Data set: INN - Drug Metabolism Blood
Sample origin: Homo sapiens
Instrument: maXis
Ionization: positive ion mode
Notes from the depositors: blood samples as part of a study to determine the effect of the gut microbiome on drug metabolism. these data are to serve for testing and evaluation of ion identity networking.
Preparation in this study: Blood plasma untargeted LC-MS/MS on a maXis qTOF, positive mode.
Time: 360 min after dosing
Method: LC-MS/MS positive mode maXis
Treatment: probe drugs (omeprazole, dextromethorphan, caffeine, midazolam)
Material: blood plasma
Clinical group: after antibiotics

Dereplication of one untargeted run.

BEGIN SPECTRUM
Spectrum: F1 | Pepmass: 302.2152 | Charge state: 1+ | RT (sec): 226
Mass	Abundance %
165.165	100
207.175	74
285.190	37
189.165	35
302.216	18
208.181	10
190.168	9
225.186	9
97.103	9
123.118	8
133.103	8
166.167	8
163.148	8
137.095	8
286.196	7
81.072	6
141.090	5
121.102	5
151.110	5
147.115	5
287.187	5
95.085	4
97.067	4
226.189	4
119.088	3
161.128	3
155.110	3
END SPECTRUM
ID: The ion is C16H32NO2S+. Estimated probability 0.97.
Peak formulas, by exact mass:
302.216 C16H32NO2S+ precursor
285.190 C16H29O2S+
225.186 C14H25O2+
207.175 C14H23O+
189.165 C14H21+
165.165 C12H21+
163.148 C12H19+
151.110 C10H15O+
147.115 C11H15+
141.090 C8H13O2+
137.095 C9H13O+
123.118 C9H15+
121.102 C9H13+
97.103 C7H13+
95.085 C7H11+

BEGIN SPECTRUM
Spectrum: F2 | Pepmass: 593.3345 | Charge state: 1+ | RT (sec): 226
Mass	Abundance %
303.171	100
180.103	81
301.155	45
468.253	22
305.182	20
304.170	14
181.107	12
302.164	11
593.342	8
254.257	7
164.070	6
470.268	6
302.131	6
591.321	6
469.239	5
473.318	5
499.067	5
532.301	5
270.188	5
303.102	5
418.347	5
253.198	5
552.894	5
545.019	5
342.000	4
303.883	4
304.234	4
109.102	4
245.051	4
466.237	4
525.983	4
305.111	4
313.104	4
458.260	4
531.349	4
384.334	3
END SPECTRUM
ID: C33H45N4O6+; most likely C33H44N4O6 as [M+H]+. No structure assigned. Likely class: Tetrapyrroles and derivatives. Estimated probability 0.92.
Chance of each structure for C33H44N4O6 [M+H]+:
0.47 Urobilinogen, CCC1=C(C)C(Cc2[nH]c(Cc3[nH]c(CC4NC(=O)C(C)=C4CC)c(C)c3CCC(=O)O)c(CCC(=O)O)c2C)NC1=O
0.14 CCC1=C(C)C(Cc2[nH]c(Cc3[nH]c(CC4NC(=O)C(CC)=C4C)c(C)c3CCC(=O)O)c(CCC(=O)O)c2C)NC1=O
0.39 none of these
Peak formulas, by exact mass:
418.347 C30H44N+
305.182 C12H25N4O5+
304.170 C21H22NO+
303.102 C20H15O3+
302.164 C20H20N3+
301.155 C17H21N2O3+
270.188 C18H24NO+
254.257 C15H32N3+
253.198 C19H25+
180.103 C10H14NO2+
164.070 C9H10NO2+
109.102 C8H13+

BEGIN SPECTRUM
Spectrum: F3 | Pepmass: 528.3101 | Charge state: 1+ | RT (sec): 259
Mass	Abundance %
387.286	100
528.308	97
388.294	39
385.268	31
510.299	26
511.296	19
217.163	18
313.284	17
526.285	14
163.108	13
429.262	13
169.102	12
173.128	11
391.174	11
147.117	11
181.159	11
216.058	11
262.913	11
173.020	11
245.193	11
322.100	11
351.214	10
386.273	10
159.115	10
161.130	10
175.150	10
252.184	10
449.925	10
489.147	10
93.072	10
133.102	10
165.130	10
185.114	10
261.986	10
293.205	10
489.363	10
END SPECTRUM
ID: [M+H]+ of LPE 22:5, C27H46NO7P (rule-based lipid annotation).
Peak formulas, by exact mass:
528.308 C27H47NO7P+ precursor
510.299 C27H45NO6P+
388.294 C21H43NO3P+
387.286 C25H39O3+
181.159 C12H21O+
175.150 C13H19+
173.020 C3H10O6P+
169.102 C13H13+
147.117 C11H15+
133.102 C10H13+

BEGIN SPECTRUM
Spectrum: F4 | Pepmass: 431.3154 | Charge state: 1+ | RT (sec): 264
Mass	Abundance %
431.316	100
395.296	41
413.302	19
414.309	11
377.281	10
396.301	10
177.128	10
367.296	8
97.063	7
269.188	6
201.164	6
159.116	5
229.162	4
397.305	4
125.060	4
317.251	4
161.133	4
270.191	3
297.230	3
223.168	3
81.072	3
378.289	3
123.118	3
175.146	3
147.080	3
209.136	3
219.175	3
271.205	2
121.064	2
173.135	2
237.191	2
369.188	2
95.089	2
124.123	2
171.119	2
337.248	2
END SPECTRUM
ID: C27H42O4, [M+H]+: CC(CCCC(C)C1CCC2C3C(O)CC4=CC(=O)CCC4(C)C3CCC12C)C(=O)O or an isomer (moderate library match). Class: Lipids and lipid-like molecules > Steroids and steroid derivatives.
Peak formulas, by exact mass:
431.316 C27H43O4+ precursor
413.302 C27H41O3+
395.296 C27H39O2+
377.281 C27H37O+
367.296 C26H39O+
317.251 C21H33O2+
271.205 C19H27O+
269.188 C19H25O+
201.164 C15H21+
177.128 C12H17O+
159.116 C12H15+
125.060 C7H9O2+
123.118 C9H15+
97.063 C6H9O+
81.072 C6H9+

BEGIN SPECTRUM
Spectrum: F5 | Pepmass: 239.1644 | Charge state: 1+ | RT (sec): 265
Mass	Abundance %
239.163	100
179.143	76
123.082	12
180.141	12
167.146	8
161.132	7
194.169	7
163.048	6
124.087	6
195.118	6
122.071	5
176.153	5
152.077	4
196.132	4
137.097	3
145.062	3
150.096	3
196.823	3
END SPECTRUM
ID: C14H23O3+; most likely C14H22O3 as [M+H]+. No structure assigned. Estimated probability 0.93.
Chance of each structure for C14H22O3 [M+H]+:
0.25 3,4-Dimethyl-5-pentyl-2-furanpropanoic acid, CCCCCc1oc(CCC(=O)O)c(C)c1C
0.75 none of these
Peak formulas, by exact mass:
239.163 C14H23O3+ precursor
179.143 C12H19O+
161.132 C12H17+
137.097 C9H13O+
123.082 C8H11O+

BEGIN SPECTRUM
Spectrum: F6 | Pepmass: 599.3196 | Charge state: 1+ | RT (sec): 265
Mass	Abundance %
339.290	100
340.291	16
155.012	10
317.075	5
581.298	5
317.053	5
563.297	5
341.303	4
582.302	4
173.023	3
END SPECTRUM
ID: C27H52O12P+; most likely C27H51O12P as [M+H]+. No structure assigned. Likely class: Glycerophospholipids. Estimated probability 0.91.
Peak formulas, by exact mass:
563.297 C27H48O10P+
339.290 C21H39O3+

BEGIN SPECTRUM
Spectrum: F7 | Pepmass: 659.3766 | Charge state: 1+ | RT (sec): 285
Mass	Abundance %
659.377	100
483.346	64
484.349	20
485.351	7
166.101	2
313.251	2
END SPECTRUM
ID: C35H56NaO10+; most likely C35H56O10 as [M+Na]+. No structure assigned. Estimated probability 0.95.
Peak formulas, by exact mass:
659.377 C35H56NaO10+ precursor
483.346 C29H48NaO4+

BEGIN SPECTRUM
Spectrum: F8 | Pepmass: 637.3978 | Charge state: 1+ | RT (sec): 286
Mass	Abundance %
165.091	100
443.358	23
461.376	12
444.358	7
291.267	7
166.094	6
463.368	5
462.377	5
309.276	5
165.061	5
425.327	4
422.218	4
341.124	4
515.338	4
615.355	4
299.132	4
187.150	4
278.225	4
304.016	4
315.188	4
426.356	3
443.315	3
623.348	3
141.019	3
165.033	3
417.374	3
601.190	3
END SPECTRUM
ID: C35H57O10+; most likely C35H56O10 as [M+H]+. No structure assigned. This ion alone may not settle the call. Estimated probability 0.91.
Peak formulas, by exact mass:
463.368 C25H51O7+
461.376 C33H49O+
425.327 C25H45O5+
309.276 C20H37O2+
291.267 C20H35O+
165.091 C10H13O2+

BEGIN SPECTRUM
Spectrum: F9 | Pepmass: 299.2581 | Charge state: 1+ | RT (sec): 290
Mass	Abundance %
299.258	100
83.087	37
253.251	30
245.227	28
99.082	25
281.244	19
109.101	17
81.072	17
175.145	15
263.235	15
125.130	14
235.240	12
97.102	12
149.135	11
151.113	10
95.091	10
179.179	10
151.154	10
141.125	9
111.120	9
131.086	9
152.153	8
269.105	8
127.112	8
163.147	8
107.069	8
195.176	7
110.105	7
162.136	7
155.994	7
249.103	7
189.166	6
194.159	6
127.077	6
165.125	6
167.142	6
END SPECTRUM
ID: The ion is C18H35O3+. Estimated probability 1.00.
Chance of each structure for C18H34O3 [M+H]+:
0.26 FA 18:1+1O, CCCCCCCCC1OC1CCCCCCCC(=O)O
0.04 10-Oxooctadecanoic acid, CCCCCCCCC(=O)CCCCCCCCC(=O)O
0.70 none of these
Peak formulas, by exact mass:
299.258 C18H35O3+ precursor
263.235 C18H31O+
253.251 C17H33O+
245.227 C18H29+
235.240 C17H31+
195.176 C13H23O+
179.179 C13H23+
167.142 C11H19O+
163.147 C12H19+
151.113 C10H15O+
131.086 C10H11+
127.112 C8H15O+
127.077 C7H11O2+
109.101 C8H13+
107.069 C4H11O3+
99.082 C6H11O+
97.102 C7H13+
83.087 C6H11+

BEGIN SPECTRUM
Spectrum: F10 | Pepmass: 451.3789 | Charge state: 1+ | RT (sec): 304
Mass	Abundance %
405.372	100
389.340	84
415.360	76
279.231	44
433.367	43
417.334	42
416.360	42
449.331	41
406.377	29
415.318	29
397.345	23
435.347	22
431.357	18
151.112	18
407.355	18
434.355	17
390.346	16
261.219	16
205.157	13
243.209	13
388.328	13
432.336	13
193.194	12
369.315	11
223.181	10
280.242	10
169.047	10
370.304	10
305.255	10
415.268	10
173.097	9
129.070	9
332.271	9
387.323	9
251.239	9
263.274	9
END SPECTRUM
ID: Ion formula probably C28H51O4+. Estimated probability 0.83.
Peak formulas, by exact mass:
435.347 C27H47O4+
433.367 C28H49O3+
417.334 C27H45O3+
415.360 C28H47O2+
407.355 C26H47O3+
405.372 C27H49O2+
397.345 C28H45O+
389.340 C26H45O2+
387.323 C26H43O2+
369.315 C26H41O+
279.231 C18H31O2+
263.274 C19H35+
261.219 C18H29O+
251.239 C17H31O+
243.209 C18H27+
205.157 C14H21O+
193.194 C14H25+
173.097 C12H13O+
151.112 C10H15O+
129.070 C10H9+

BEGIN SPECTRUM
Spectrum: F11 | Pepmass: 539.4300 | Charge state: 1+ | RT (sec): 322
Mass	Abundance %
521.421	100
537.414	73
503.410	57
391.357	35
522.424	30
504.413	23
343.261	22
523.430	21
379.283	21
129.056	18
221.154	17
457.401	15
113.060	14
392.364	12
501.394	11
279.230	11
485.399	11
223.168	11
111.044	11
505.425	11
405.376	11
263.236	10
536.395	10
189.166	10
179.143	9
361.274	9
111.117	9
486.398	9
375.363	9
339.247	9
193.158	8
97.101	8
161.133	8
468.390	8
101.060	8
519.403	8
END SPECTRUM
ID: C32H59O6+; most likely C32H58O6 as [M+H]+. No structure assigned. Estimated probability 0.71.
Peak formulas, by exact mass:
521.421 C32H57O5+
503.410 C32H55O4+
485.399 C32H53O3+
457.401 C31H53O2+
405.376 C27H49O2+
391.357 C26H47O2+
379.283 C23H39O4+
375.363 C26H47O+
279.230 C18H31O2+
263.236 C18H31O+
223.168 C14H23O2+
221.154 C14H21O2+
193.158 C13H21O+
189.166 C14H21+
179.143 C12H19O+
161.133 C12H17+
129.056 C6H9O3+
113.060 C6H9O2+
111.117 C8H15+
111.044 C6H7O2+
101.060 C5H9O2+
97.101 C7H13+

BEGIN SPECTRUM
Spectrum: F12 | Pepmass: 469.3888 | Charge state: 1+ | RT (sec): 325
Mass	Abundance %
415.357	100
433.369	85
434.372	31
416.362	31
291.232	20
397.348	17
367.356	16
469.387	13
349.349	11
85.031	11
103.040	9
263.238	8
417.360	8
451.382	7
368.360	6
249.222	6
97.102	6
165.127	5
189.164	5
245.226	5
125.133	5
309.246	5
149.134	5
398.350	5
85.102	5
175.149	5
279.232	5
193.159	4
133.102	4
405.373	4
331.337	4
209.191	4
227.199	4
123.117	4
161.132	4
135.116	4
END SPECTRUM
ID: Ion formula probably C28H53O5+. Estimated probability 0.74.
Peak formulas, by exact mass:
469.387 C28H53O5+ precursor
451.382 C28H51O4+
433.369 C28H49O3+
415.357 C28H47O2+
405.373 C27H49O2+
397.348 C28H45O+
367.356 C24H47O2+
349.349 C24H45O+
331.337 C24H43+
309.246 C19H33O3+
279.232 C18H31O2+
263.238 C18H31O+
249.222 C17H29O+
245.226 C18H29+
193.159 C13H21O+
189.164 C14H21+
175.149 C13H19+
165.127 C11H17O+
133.102 C10H13+
125.133 C9H17+
103.040 C4H7O3+
97.102 C7H13+
85.102 C6H13+

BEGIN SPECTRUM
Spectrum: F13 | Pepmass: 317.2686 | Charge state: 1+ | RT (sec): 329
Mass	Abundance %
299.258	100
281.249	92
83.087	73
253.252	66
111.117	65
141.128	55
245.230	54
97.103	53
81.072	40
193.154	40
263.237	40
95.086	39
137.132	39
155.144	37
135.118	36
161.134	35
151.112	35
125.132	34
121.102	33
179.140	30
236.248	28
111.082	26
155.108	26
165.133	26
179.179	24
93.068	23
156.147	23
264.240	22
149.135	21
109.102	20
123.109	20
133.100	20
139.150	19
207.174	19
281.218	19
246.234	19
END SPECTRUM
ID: The ion is C18H37O4+. Estimated probability 0.99.
Peak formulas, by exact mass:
299.258 C18H35O3+
281.249 C18H33O2+
263.237 C18H31O+
253.252 C17H33O+
161.134 C12H17+
155.144 C10H19O+
155.108 C9H15O2+
151.112 C10H15O+
141.128 C9H17O+
139.150 C10H19+
137.132 C10H17+
135.118 C10H15+
133.100 C10H13+
125.132 C9H17+
121.102 C9H13+
111.117 C8H15+
111.082 C7H11O+
109.102 C8H13+
95.086 C7H11+
93.068 C7H9+
83.087 C6H11+

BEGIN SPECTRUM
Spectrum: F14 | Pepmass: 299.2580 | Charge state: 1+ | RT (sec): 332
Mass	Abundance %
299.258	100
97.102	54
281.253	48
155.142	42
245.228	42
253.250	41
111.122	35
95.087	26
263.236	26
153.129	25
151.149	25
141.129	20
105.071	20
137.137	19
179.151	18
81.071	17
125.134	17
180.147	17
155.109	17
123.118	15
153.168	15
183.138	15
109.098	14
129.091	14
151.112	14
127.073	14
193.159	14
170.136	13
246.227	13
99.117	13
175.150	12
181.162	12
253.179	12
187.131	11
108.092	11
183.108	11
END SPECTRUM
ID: The ion is C18H35O3+. Estimated probability 0.99.
Peak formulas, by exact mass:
299.258 C18H35O3+ precursor
263.236 C18H31O+
253.250 C17H33O+
245.228 C18H29+
187.131 C10H19O3+
183.138 C11H19O2+
155.142 C10H19O+
153.129 C10H17O+
151.149 C11H19+
151.112 C10H15O+
141.129 C9H17O+
129.091 C7H13O2+
125.134 C9H17+
123.118 C9H15+
105.071 C8H9+
99.117 C7H15+
97.102 C7H13+
95.087 C7H11+
81.071 C6H9+

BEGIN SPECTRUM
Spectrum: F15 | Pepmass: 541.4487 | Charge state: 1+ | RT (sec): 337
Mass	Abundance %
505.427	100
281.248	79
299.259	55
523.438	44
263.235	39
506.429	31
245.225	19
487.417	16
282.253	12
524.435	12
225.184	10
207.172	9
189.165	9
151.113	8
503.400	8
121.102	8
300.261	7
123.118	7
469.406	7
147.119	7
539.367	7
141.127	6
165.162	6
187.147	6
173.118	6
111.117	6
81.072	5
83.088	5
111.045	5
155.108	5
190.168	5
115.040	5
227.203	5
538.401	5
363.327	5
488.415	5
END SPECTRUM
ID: C32H61O6+; most likely C32H60O6 as [M+H]+. No structure assigned. Estimated probability 0.74.
Peak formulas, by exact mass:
523.438 C32H59O5+
505.427 C32H57O4+
487.417 C32H55O3+
469.406 C32H53O2+
363.327 C24H43O2+
299.259 C18H35O3+
281.248 C18H33O2+
263.235 C18H31O+
245.225 C18H29+
227.203 C14H27O2+
225.184 C14H25O2+
207.172 C14H23O+
189.165 C14H21+
187.147 C14H19+
173.118 C9H17O3+
155.108 C9H15O2+
151.113 C10H15O+
141.127 C9H17O+
123.118 C9H15+
121.102 C9H13+
115.040 C5H7O3+
111.117 C8H15+
111.045 C6H7O2+

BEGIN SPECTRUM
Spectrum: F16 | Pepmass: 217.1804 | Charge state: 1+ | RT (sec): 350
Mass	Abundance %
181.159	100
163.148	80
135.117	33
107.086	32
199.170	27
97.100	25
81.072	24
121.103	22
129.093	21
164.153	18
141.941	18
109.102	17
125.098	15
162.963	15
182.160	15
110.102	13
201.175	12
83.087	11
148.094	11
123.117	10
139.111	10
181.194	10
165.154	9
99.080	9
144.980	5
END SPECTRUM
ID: C12H25O3+; most likely C12H24O3 as [M+H]+. No structure assigned. Estimated probability 0.95.
Peak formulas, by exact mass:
199.170 C12H23O2+
181.159 C12H21O+
163.148 C12H19+
139.111 C9H15O+
135.117 C10H15+
123.117 C9H15+
121.103 C9H13+
109.102 C8H13+
107.086 C8H11+
99.080 C6H11O+
97.100 C7H13+

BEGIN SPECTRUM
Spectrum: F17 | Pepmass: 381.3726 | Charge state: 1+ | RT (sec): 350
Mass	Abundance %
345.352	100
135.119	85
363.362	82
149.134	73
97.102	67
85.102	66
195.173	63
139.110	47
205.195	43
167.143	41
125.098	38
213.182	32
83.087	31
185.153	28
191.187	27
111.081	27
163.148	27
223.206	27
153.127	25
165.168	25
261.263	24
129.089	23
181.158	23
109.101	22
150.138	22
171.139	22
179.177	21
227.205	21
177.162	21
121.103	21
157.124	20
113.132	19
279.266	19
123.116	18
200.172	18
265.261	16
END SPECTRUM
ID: The ion is C25H49O2+. Likely class: Fatty Acyls. Estimated probability 0.99.
Peak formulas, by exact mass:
363.362 C25H47O+
345.352 C25H45+
279.266 C19H35O+
223.206 C15H27O+
205.195 C15H25+
195.173 C13H23O+
185.153 C11H21O2+
181.158 C12H21O+
177.162 C13H21+
171.139 C10H19O2+
167.143 C11H19O+
163.148 C12H19+
157.124 C9H17O2+
153.127 C10H17O+
139.110 C9H15O+
135.119 C10H15+
125.098 C8H13O+
123.116 C9H15+
113.132 C8H17+
111.081 C7H11O+
109.101 C8H13+
97.102 C7H13+
85.102 C6H13+

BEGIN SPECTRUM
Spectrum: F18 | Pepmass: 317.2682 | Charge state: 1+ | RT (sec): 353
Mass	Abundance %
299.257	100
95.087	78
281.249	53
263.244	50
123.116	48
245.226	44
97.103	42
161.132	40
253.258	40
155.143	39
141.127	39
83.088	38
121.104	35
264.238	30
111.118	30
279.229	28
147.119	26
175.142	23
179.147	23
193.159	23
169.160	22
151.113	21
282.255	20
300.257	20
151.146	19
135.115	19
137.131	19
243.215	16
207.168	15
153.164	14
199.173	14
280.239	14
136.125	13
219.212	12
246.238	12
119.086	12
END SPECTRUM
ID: The ion is C18H37O4+. Estimated probability 0.98.
Peak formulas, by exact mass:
299.257 C18H35O3+
281.249 C18H33O2+
245.226 C18H29+
219.212 C16H27+
169.160 C11H21O+
161.132 C12H17+
155.143 C10H19O+
153.164 C11H21+
151.146 C11H19+
151.113 C10H15O+
141.127 C9H17O+
137.131 C10H17+
123.116 C9H15+
119.086 C9H11+
111.118 C8H15+
95.087 C7H11+
